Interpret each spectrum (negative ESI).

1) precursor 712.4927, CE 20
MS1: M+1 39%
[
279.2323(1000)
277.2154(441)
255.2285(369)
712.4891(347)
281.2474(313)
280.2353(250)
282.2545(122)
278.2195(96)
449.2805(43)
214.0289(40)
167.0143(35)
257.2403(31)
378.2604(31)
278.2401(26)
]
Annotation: Likely formula C39H72NO8P ([M-H]-, ion C39H71NO8P-). Class: Glycerophospholipids. Eluted at 4.1 min.
Peak formulas, by exact mass: 712.4891: precursor; 449.2805: C26H42O4P-; 281.2474: C18H33O2-; 279.2323: C18H31O2-; 277.2154: C18H29O2-

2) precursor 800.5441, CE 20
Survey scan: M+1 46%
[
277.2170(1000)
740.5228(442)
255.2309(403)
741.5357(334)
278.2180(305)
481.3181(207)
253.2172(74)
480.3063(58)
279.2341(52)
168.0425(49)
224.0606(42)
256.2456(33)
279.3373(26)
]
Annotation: phosphatidylcholine; PC 16:0_18:3; C42H78NO8P; [M+HCOO]-. Double-bond positions are not determined. Eluted at 4.1 min.
Peak formulas, by exact mass: 740.5228: C41H75NO8P- (loss of C2H4O2); 481.3181: C27H45O7-; 480.3063: C23H47NO7P-; 279.2341: C18H31O2-; 277.2170: C18H29O2-; 255.2309: C16H31O2-; 253.2172: C16H29O2-; 168.0425: C4H11NO4P-

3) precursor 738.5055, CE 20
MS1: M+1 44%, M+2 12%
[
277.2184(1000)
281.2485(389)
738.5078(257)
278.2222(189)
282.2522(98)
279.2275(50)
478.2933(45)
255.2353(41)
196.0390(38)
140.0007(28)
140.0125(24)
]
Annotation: Level 3: PE 18:1_18:3 | C41H74NO8P | [M-H]-. Double-bond positions are not determined. Eluted at 4.1 min.
Peak formulas, by exact mass: 738.5078: precursor; 478.2933: C23H45NO7P-; 281.2485: C18H33O2-; 277.2184: C18H29O2-

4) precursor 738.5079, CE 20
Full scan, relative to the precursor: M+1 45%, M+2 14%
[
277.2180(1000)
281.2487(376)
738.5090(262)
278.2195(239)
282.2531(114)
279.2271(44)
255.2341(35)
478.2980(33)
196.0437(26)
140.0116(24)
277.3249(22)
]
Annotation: Fragments are those of a phosphatidylethanolamine. Mass fits PE 18:1_18:3, C41H74NO8P, as [M-H]-. Eluted at 4.1 min.
Peak formulas, by exact mass: 738.5090: precursor; 281.2487: C18H33O2-; 277.2180: C18H29O2-

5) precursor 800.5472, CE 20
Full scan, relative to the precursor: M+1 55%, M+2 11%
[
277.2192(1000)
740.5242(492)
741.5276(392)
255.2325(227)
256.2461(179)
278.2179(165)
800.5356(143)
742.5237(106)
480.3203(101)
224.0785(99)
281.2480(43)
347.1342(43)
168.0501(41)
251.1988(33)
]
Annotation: Lipid: PC 16:0_18:3 (C42H78NO8P, [M+HCOO]-). Eluted at 4.1 min.
Peak formulas, by exact mass: 800.5356: precursor; 740.5242: C41H75NO8P- (loss of C2H4O2); 281.2480: C18H33O2-; 277.2192: C18H29O2-; 255.2325: C16H31O2-; 224.0785: C7H14NO7-; 168.0501: C4H10NO6-

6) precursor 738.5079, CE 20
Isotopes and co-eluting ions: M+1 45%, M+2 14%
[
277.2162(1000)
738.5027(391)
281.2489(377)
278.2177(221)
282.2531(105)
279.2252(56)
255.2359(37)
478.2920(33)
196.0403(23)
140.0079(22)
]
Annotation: Likely formula C41H74NO8P ([M-H]-, ion C41H73NO8P-). Class: Glycerophospholipids. Eluted at 4.1 min.
Peak formulas, by exact mass: 738.5027: precursor; 281.2489: C18H33O2-; 277.2162: C18H29O2-

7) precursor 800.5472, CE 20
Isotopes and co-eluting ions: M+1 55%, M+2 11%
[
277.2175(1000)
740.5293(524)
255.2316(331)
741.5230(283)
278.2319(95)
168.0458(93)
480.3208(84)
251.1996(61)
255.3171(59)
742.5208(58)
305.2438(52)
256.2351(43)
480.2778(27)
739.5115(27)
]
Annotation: phosphatidylcholine; PC 16:0_18:3; C42H78NO8P; [M+HCOO]-. Eluted at 4.1 min.
Peak formulas, by exact mass: 278.2319: C14H32NO4-; 277.2175: C18H29O2-; 255.2316: C16H31O2-; 251.1996: C16H27O2-; 168.0458: C11H6NO-

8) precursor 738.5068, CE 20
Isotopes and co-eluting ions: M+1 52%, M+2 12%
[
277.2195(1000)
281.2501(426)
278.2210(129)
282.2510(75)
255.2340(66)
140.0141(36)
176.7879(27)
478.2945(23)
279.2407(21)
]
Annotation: Likely formula C41H74NO8P ([M-H]-, ion C41H73NO8P-). Class: Glycerophospholipids. Eluted at 4.1 min.
Peak formulas, by exact mass: 281.2501: C18H33O2-; 277.2195: C18H29O2-; 255.2340: C16H31O2-

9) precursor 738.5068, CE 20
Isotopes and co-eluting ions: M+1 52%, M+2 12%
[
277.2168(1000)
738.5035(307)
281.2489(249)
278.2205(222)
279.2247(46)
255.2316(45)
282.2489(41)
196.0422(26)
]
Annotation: Likely formula C41H74NO8P ([M-H]-, ion C41H73NO8P-). Class: Glycerophospholipids. Eluted at 4.1 min.
Peak formulas, by exact mass: 738.5035: precursor; 281.2489: C18H33O2-; 277.2168: C18H29O2-; 255.2316: C16H31O2-

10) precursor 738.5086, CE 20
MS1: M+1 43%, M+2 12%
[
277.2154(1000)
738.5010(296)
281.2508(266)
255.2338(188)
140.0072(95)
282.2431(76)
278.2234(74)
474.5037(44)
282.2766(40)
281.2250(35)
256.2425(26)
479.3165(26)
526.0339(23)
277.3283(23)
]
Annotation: Lipid: PE 18:1_18:3 (C41H74NO8P, [M-H]-). Double-bond positions are not determined. Eluted at 4.1 min.
Peak formulas, by exact mass: 738.5010: precursor; 474.5037: C33H64N-; 282.2431: C17H32NO2-; 281.2508: C18H33O2-; 277.2154: C18H29O2-; 255.2338: C16H31O2-

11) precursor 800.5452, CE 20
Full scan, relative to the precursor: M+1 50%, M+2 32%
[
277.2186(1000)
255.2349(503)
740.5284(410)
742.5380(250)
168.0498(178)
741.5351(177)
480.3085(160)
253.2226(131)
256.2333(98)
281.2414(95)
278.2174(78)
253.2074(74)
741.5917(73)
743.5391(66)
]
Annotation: PC 16:0_18:3, C42H78NO8P, [M+HCOO]-; phosphatidylcholine by its class-specific fragments. Eluted at 4.1 min.
Peak formulas, by exact mass: 742.5380: C41H77NO8P- (loss of C2H2O2); 480.3085: C23H47NO7P-; 277.2186: C18H29O2-; 255.2349: C16H31O2-

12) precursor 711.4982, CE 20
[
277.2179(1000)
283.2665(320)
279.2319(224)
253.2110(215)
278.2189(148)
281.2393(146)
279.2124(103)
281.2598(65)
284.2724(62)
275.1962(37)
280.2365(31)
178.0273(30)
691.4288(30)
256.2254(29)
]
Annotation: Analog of *OCC(COP(=O)(O)OC)O* with * = 2 chains, 36:2 in total; mass difference -2.0157, -H2. So [M-H]- of C40H73O8P. The link is tentative. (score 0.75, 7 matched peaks). Eluted at 4.2 min.
Peak formulas, by exact mass: 283.2665: C18H35O2-; 279.2319: C18H31O2-; 277.2179: C18H29O2-

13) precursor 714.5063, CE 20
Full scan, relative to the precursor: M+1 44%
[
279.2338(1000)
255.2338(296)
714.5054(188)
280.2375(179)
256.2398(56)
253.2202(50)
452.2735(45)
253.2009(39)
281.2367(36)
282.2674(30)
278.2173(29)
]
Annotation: Likely formula C39H74NO8P ([M-H]-, ion C39H73NO8P-). Eluted at 4.2 min.
Peak formulas, by exact mass: 714.5054: precursor; 279.2338: C18H31O2-; 255.2338: C16H31O2-

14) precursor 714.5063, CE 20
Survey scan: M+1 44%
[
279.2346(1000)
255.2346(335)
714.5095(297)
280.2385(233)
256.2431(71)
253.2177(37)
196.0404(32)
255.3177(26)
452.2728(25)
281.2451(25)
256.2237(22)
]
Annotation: [M-H]- of PE 16:0_18:2, C39H74NO8P (rule-based lipid annotation). Chain lengths come from the fragments; sn-positions and double-bond positions are open. Eluted at 4.2 min.
Peak formulas, by exact mass: 714.5095: precursor; 279.2346: C18H31O2-; 255.2346: C16H31O2-

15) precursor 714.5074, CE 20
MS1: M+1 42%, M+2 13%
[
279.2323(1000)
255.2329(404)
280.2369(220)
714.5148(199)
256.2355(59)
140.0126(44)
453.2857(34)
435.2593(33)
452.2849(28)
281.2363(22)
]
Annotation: Head-group and chain ions give phosphatidylethanolamine: PE 16:0_18:2, C39H74NO8P, [M-H]-. Eluted at 4.2 min.
Peak formulas, by exact mass: 714.5148: precursor; 279.2323: C18H31O2-; 255.2329: C16H31O2-; 140.0126: C2H7NO4P-

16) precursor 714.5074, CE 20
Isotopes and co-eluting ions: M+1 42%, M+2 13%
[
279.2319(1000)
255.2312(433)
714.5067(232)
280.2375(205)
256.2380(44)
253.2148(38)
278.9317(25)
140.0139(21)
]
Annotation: [M-H]- of PE 16:0_18:2, C39H74NO8P (rule-based lipid annotation). Eluted at 4.2 min.
Peak formulas, by exact mass: 714.5067: precursor; 279.2319: C18H31O2-; 255.2312: C16H31O2-

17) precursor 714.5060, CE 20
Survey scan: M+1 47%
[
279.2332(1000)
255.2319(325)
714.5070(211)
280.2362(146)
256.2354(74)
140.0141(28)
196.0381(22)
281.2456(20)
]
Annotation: Lipid: PE 16:0_18:2 (C39H74NO8P, [M-H]-). Eluted at 4.2 min.
Peak formulas, by exact mass: 714.5070: precursor; 279.2332: C18H31O2-; 255.2319: C16H31O2-

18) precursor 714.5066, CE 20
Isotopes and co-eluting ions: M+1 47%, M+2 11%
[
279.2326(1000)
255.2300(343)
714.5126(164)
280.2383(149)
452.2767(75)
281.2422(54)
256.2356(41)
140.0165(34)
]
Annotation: Likely formula C39H74NO8P ([M-H]-, ion C39H73NO8P-). Class: Glycerophospholipids. Eluted at 4.2 min.
Peak formulas, by exact mass: 714.5126: precursor; 452.2767: C21H43NO7P-; 279.2326: C18H31O2-

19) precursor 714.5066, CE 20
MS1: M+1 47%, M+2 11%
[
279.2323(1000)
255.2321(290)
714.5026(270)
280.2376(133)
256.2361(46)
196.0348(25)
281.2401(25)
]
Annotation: Likely formula C39H74NO8P ([M-H]-, ion C39H73NO8P-). Class: Glycerophospholipids. Eluted at 4.2 min.
Peak formulas, by exact mass: 714.5026: precursor; 279.2323: C18H31O2-; 255.2321: C16H31O2-

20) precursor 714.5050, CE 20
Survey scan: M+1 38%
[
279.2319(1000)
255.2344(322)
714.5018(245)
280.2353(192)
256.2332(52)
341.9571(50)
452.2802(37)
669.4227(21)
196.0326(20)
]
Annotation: Likely formula C39H74NO8P ([M-H]-, ion C39H73NO8P-). Class: Glycerophospholipids. Eluted at 4.2 min.
Peak formulas, by exact mass: 714.5018: precursor; 279.2319: C18H31O2-; 255.2344: C16H31O2-

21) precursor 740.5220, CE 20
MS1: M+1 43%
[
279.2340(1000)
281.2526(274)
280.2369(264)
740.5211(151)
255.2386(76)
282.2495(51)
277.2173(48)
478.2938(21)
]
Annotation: Likely formula C41H76NO8P ([M-H]-, ion C41H75NO8P-). Class: Glycerophospholipids. Eluted at 4.2 min.
Peak formulas, by exact mass: 740.5211: precursor; 279.2340: C18H31O2-; 277.2173: C18H29O2-

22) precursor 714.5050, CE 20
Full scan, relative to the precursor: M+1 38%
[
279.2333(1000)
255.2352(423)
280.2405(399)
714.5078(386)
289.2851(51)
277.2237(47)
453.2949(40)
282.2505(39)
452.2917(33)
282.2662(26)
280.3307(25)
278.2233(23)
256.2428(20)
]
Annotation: Likely formula C39H74NO8P ([M-H]-, ion C39H73NO8P-). Class: Glycerophospholipids. Eluted at 4.3 min.
Peak formulas, by exact mass: 714.5078: precursor; 453.2949: C22H46O7P-; 279.2333: C18H31O2-

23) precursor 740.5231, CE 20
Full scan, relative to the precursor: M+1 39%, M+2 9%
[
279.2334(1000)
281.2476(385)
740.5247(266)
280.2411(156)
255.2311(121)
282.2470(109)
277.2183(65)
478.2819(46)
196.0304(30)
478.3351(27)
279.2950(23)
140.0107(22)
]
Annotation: Lipid: PE 18:1_18:2 (C41H76NO8P, [M-H]-). Chain lengths come from the fragments; sn-positions and double-bond positions are open. Eluted at 4.3 min.
Peak formulas, by exact mass: 740.5247: precursor; 281.2476: C18H33O2-; 279.2334: C18H31O2-; 277.2183: C18H29O2-; 255.2311: C16H31O2-

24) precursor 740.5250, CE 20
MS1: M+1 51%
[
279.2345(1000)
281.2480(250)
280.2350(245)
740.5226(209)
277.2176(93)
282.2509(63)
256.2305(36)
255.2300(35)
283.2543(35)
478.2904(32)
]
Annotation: Likely formula C41H76NO8P ([M-H]-, ion C41H75NO8P-). Class: Glycerophospholipids. Eluted at 4.3 min.
Peak formulas, by exact mass: 740.5226: precursor; 281.2480: C18H33O2-; 279.2345: C18H31O2-; 277.2176: C18H29O2-

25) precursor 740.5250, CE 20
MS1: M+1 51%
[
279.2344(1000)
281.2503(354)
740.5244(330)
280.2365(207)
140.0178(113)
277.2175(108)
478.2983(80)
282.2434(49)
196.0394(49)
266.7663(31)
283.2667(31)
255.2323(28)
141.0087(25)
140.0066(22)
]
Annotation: Fragments are those of a phosphatidylethanolamine. Mass fits PE 18:1_18:2, C41H76NO8P, as [M-H]-. Eluted at 4.3 min.
Peak formulas, by exact mass: 740.5244: precursor; 282.2434: C17H32NO2-; 281.2503: C18H33O2-; 279.2344: C18H31O2-; 277.2175: C18H29O2-

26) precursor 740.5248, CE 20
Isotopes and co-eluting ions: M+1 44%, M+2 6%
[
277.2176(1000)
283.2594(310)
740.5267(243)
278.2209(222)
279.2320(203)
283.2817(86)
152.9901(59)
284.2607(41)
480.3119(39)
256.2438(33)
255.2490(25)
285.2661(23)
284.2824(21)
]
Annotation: Likely formula C41H76NO8P ([M-H]-, ion C41H75NO8P-). Class: Glycerophospholipids. Eluted at 4.4 min.
Peak formulas, by exact mass: 740.5267: precursor; 279.2320: C18H31O2-; 277.2176: C18H29O2-

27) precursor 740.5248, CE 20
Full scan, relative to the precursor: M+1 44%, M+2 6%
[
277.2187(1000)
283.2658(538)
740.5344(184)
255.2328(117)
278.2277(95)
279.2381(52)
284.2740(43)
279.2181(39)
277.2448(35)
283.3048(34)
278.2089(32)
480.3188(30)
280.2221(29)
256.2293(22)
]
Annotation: Level 3: PE 18:0_18:3 | C41H76NO8P | [M-H]-. Chain lengths come from the fragments; sn-positions and double-bond positions are open. Eluted at 4.4 min.
Peak formulas, by exact mass: 283.2658: C18H35O2-; 277.2187: C18H29O2-; 255.2328: C16H31O2-

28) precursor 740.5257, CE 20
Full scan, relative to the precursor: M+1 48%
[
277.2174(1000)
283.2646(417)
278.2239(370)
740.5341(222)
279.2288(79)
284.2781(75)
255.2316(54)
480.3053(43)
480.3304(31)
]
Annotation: Likely formula C41H76NO8P ([M-H]-, ion C41H75NO8P-). Class: Glycerophospholipids. Eluted at 4.4 min.
Peak formulas, by exact mass: 283.2646: C18H35O2-; 277.2174: C18H29O2-; 255.2316: C16H31O2-

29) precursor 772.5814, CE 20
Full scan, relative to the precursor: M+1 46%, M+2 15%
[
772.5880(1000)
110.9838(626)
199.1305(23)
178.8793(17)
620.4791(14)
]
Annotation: No annotation. Eluted at 4.4 min.

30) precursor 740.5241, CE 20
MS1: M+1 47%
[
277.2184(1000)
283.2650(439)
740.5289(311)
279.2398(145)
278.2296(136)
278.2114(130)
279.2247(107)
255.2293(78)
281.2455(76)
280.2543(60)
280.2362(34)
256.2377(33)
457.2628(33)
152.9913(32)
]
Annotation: Likely formula C41H76NO8P ([M-H]-, ion C41H75NO8P-). Class: Glycerophospholipids. Eluted at 4.4 min.
Peak formulas, by exact mass: 740.5289: precursor; 283.2650: C18H35O2-; 278.2114: C17H28NO2-; 277.2184: C18H29O2-

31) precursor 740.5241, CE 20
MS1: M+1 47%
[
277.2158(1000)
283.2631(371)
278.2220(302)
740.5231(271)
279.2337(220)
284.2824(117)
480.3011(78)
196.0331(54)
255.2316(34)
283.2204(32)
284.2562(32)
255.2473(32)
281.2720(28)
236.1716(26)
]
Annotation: Lipid: PE 18:0_18:3 (C41H76NO8P, [M-H]-). Eluted at 4.4 min.
Peak formulas, by exact mass: 283.2631: C18H35O2-; 279.2337: C18H31O2-; 277.2158: C18H29O2-

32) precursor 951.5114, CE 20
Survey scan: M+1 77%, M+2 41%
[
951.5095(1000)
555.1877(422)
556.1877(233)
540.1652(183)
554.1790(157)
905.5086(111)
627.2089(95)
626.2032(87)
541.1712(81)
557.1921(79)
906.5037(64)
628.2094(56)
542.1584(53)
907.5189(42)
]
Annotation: No annotation. Eluted at 4.4 min.

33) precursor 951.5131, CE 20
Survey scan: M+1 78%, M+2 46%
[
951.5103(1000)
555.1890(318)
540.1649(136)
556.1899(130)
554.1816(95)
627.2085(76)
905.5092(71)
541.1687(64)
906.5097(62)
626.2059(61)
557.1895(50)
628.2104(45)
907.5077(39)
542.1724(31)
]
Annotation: Unknown. Eluted at 4.5 min.

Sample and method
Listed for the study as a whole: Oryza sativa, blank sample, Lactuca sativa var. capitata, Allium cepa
Instrument: Waters Xevo G2 Q-Tof
This injection: organism: Eutrema japonicum; tissue: leaf, stem
Data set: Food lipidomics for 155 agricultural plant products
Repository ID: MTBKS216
